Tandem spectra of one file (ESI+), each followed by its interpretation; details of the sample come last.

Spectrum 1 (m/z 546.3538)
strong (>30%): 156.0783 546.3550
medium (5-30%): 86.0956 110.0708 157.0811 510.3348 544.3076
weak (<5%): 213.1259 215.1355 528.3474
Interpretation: Ion formula C30H48N3O6+; adduct and structure open. Class: Steroids and steroid derivatives. RT 3.7 min.
Peaks:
m/z 86.0956 C5H12N+
m/z 110.0708 C5H8N3+
m/z 156.0783 C6H10N3O2+
m/z 213.1259 C10H17N2O3+
m/z 510.3348 C30H44N3O4+ (2 H2O lost)
m/z 528.3474 C30H46N3O5+ (H2O lost)
m/z 546.3550 C30H48N3O6+ precursor

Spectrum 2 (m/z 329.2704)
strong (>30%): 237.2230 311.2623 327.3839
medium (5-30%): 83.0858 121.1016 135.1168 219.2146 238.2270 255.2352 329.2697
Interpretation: Ion formula C19H37O4+; adduct and structure open. RT 8.8 min.
Peaks:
m/z 83.0858 C6H11+
m/z 121.1016 C9H13+
m/z 135.1168 C10H15+ (C9H22O4 lost)
m/z 237.2230 C16H29O+ (C3H8O3 lost)
m/z 255.2352 C16H31O2+ (C3H6O2 lost)
m/z 311.2623 C19H35O3+ (H2O lost)
m/z 329.2697 C19H37O4+ precursor

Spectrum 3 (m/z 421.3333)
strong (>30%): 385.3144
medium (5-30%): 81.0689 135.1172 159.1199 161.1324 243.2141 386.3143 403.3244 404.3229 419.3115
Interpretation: Ion formula C26H45O4+; adduct and structure open. Class: Steroids and steroid derivatives. RT 8.6 min.
Peaks:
m/z 81.0689 C6H9+
m/z 135.1172 C10H15+
m/z 161.1324 C12H17+
m/z 243.2141 C18H27+ (C8H18O4 lost)
m/z 385.3144 C26H41O2+ (2 H2O lost)
m/z 403.3244 C26H43O3+ (H2O lost)

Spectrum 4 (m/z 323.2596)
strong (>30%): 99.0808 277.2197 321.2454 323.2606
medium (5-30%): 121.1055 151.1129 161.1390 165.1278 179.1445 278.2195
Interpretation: Ion formula C20H35O3+; adduct and structure open. RT 9.7 min.
Peaks:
m/z 99.0808 C6H11O+
m/z 151.1129 C10H15O+ (C10H20O2 lost)
m/z 165.1278 C11H17O+ (C9H18O2 lost)
m/z 179.1445 C12H19O+ (C8H16O2 lost)
m/z 277.2197 C18H29O2+ (C2H6O lost)
m/z 323.2606 C20H35O3+ precursor

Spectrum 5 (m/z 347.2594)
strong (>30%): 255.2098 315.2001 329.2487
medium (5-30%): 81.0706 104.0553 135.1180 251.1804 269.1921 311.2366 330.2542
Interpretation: Ion formula C22H35O3+; adduct and structure open. RT 5.2 min.
Peaks:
m/z 81.0706 C6H9+
m/z 135.1180 C10H15+
m/z 251.1804 C19H23+ (C3H12O3 lost)
m/z 255.2098 C19H27+ (C3H8O3 lost)
m/z 269.1921 C19H25O+ (C3H10O2 lost)
m/z 311.2366 C22H31O+ (2 H2O lost)
m/z 329.2487 C22H33O2+ (H2O lost)

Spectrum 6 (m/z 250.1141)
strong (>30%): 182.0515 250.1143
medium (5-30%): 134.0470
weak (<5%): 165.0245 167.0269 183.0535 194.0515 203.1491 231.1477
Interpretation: Ion C11H16N5S+, likely [M+H]+ of C11H15N5S; structure open. Class: Imidazopyrimidines. RT 4.5 min.
Structure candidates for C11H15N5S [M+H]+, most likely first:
34% N-(3-methylbut-2-enyl)-2-methylsulfanyl-7H-purin-6-amine, CSc1nc(NCC=C(C)C)c2[nH]cnc2n1
66% other
Peaks:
m/z 134.0470 C5H4N5+ (C6H12S lost)
m/z 165.0245 C6H5N4S+ (C5H11N lost)
m/z 182.0515 C6H8N5S+ (C5H8 lost)
m/z 194.0515 C7H8N5S+ (C4H8 lost)
m/z 250.1143 C11H16N5S+ precursor

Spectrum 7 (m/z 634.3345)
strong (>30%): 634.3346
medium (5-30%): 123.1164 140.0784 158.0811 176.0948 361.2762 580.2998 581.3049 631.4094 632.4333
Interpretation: C34H42F2N7O3+ fits the precursor and fragments; [M+H]+ of C34H41F2N7O3. Structure not assigned. RT 7.2 min.
Peaks:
m/z 123.1164 C9H15+
m/z 158.0811 C7H12NO3+
m/z 580.2998 C34H36F2N7+ (3 H2O lost)
m/z 634.3346 C34H42F2N7O3+ precursor

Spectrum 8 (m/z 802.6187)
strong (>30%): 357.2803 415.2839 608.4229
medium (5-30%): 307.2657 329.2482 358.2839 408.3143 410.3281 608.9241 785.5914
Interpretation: Ion formula C48H84NO8+; adduct and structure open. Class: Steroids and steroid derivatives. This ion alone may not settle the call. RT 6.8 min.
Peaks:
m/z 307.2657 C20H35O2+
m/z 329.2482 C22H33O2+
m/z 357.2803 C24H37O2+
m/z 408.3143 C24H42NO4+
m/z 410.3281 C24H44NO4+
m/z 415.2839 C26H39O4+
m/z 608.4229 C34H58NO8+ (C14H26 lost)
m/z 785.5914 C48H81O8+ (NH3 lost)

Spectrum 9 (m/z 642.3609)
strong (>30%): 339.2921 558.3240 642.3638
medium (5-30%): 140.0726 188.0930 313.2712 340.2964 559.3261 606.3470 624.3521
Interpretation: Formula C38H45F2N5O2 ([M+H]+), rings plus double bonds: 18. No structure assigned. RT 7.5 min.
Peaks:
m/z 140.0726 C7H10NO2+
m/z 188.0930 C9H10N5+
m/z 313.2712 C20H35F2+
m/z 606.3470 C38H42F2N5+ (2 H2O lost)
m/z 624.3521 C38H44F2N5O+ (H2O lost)
m/z 642.3638 C38H46F2N5O2+ precursor

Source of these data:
Species: Mus musculus
Mass spectrometer: maXis
Time: 11 months
Strain: C57Bl/6
Extract: ethanol-water (9:1)
Health: NASH, HCC, CD8KO
Antibiotics: none
Genotype: Cd8a knockout
Treatment: high-fat diet
Method: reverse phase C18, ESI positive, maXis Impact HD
Material: feces
Project: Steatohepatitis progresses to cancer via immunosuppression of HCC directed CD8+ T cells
